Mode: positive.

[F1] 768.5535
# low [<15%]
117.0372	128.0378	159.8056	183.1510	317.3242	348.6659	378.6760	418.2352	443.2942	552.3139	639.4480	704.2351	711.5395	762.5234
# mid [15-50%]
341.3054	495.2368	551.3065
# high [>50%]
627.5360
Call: Composition C43H79NO8P+; not identified further. Class: Glycerophospholipids. Confidence 1.00. Eluted at 29.6 min.

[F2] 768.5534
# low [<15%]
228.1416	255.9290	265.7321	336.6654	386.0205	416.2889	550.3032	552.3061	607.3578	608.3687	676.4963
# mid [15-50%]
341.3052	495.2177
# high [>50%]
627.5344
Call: Composition C43H79NO8P+; not identified further. Class: Glycerophospholipids. Confidence 1.00. Eluted at 29.6 min.

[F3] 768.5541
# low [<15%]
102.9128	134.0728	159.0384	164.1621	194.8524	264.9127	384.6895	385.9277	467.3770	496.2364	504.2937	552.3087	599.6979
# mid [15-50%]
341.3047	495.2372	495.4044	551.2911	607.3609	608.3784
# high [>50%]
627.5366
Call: Likely formula C43H78NO8P ([M+H]+, ion C43H79NO8P+). Class: Glycerophospholipids. Confidence 0.92. Eluted at 32.3 min.

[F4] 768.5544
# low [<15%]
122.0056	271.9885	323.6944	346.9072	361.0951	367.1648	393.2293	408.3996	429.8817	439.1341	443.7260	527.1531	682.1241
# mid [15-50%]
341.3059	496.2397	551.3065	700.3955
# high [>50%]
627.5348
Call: Composition C43H79NO8P+; not identified further. Class: Glycerophospholipids. Confidence 0.93. Eluted at 33.4 min.

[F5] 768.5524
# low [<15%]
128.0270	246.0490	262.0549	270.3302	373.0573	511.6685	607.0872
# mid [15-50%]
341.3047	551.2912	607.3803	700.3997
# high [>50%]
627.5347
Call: Composition C43H79NO8P+; not identified further. Class: Glycerophospholipids. Confidence 1.00. Eluted at 33.7 min.

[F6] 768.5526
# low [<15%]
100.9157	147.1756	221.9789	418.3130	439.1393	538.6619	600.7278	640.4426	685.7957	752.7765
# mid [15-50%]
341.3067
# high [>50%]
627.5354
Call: Likely formula C43H78NO8P ([M+H]+, ion C43H79NO8P+). Class: Glycerophospholipids. Confidence 1.00. Eluted at 34.3 min.

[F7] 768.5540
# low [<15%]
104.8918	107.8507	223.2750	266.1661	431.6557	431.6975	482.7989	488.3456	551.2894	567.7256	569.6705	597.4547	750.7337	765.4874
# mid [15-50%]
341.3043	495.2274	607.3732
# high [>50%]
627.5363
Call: Composition C43H79NO8P+; not identified further. Class: Glycerophospholipids. Confidence 0.99. Eluted at 35.0 min.

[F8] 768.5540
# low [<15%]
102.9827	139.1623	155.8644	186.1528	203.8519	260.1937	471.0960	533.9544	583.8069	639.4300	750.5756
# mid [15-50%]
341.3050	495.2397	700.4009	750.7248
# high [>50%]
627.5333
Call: Composition C43H79NO8P+; not identified further. Class: Glycerophospholipids. Confidence 0.92. Eluted at 35.0 min.

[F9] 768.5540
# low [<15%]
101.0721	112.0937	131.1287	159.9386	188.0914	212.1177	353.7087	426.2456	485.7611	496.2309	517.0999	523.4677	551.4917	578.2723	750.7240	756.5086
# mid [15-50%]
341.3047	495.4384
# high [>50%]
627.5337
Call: Likely formula C43H78NO8P ([M+H]+, ion C43H79NO8P+). Confidence 0.93. Eluted at 35.1 min.

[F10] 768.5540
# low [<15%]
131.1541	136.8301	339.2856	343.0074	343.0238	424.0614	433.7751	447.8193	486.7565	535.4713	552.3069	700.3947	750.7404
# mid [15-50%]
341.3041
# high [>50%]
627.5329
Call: Composition C43H79NO8P+; not identified further. Class: Glycerophospholipids. Confidence 1.00. Eluted at 35.5 min.

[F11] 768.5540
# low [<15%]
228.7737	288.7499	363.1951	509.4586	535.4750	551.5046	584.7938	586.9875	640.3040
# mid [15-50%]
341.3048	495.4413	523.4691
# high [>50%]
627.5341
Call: Likely formula C43H78NO8P ([M+H]+, ion C43H79NO8P+). Class: Glycerophospholipids. Confidence 1.00. Eluted at 36.6 min.

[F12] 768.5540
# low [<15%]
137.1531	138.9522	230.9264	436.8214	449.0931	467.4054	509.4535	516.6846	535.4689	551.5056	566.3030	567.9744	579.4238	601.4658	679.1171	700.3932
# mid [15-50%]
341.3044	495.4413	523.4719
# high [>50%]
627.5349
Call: Composition C43H79NO8P+; not identified further. Confidence 1.00. Eluted at 36.6 min.

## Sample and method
Source: Mus musculus
Acquired on: LTQ Orbitrap Velos
Sample: material: liver; method: positive mode HCD, inclusion list long gradient
Dataset: MetaboLights MTBLS462 - GNPS Lipid Data Analyzer: Novel lipid species and identification of regio-isomeric lipid species (HCD characterization and regioisomer detection)
